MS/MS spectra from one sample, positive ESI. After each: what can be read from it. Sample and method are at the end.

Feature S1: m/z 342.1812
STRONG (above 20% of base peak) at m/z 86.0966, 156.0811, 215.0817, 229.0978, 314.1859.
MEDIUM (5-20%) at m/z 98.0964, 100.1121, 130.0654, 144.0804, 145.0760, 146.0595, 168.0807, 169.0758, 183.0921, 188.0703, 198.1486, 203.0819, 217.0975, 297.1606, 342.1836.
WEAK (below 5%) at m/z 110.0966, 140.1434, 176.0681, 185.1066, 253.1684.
Ion C19H24N3O3+, likely [M+H]+ of C19H23N3O3; structure open. Elutes at 190 s.
Peak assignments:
  m/z 86.0966 C5H12N+
  m/z 98.0964 C6H12N+
  m/z 100.1121 C6H14N+
  m/z 110.0966 C7H12N+
  m/z 130.0654 C9H8N+
  m/z 140.1434 C9H18N+
  m/z 144.0804 C10H10N+
  m/z 145.0760 C9H9N2+
  m/z 146.0595 C9H8NO+
  m/z 156.0811 C11H10N+
  m/z 168.0807 C12H10N+
  m/z 169.0758 C11H9N2+
  m/z 183.0921 C12H11N2+
  m/z 185.1066 C12H13N2+
  m/z 188.0703 C11H10NO2+
  m/z 198.1486 C11H20NO2+
  m/z 203.0819 C11H11N2O2+
  m/z 215.0817 C12H11N2O2+
  m/z 217.0975 C12H13N2O2+
  m/z 229.0978 C13H13N2O2+
  m/z 297.1606 C18H21N2O2+ loss of CH3NO
  m/z 314.1859 C18H24N3O2+ loss of CO
  m/z 342.1836 C19H24N3O3+ (precursor)

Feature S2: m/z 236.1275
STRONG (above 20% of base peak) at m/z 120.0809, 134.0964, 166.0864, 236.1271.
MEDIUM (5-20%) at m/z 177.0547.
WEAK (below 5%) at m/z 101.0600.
Ion C13H18NO3+, likely [M+H]+ of C13H17NO3; structure open. Elutes at 188 s.
Candidates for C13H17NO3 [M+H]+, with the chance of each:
  Phe-C4:0, CCCC(=O)NC(Cc1ccccc1)C(=O)O, p=0.12
  something else, p=0.88
Peak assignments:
  m/z 101.0600 C5H9O2+
  m/z 120.0809 C8H10N+
  m/z 134.0964 C9H12N+
  m/z 166.0864 C9H12NO2+ loss of C4H6O
  m/z 177.0547 C10H9O3+ loss of C3H9N
  m/z 236.1271 C13H18NO3+ (precursor)

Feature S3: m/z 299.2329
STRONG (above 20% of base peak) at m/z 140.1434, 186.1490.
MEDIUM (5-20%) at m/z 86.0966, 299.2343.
C16H31N2O3+ fits the precursor and fragments; [M+H]+ of C16H30N2O3. Structure not assigned. Elutes at 192 s.
Peak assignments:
  m/z 86.0966 C5H12N+
  m/z 140.1434 C9H18N+
  m/z 186.1490 C10H20NO2+
  m/z 299.2343 C16H31N2O3+ (precursor)

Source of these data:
Organism or sample type: Amycolatopsis
MS platform: Q-Exactive
Preparation in this study: Cell culture extracts analysed by LC-MS/MS on a Q-Exactive instrument.
Study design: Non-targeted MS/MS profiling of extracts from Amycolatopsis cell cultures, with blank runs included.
Sample metadata: method: Q-Exactive LC-MS/MS; material: cell culture extract
Data set: Amycolatopsis Extracts
Repository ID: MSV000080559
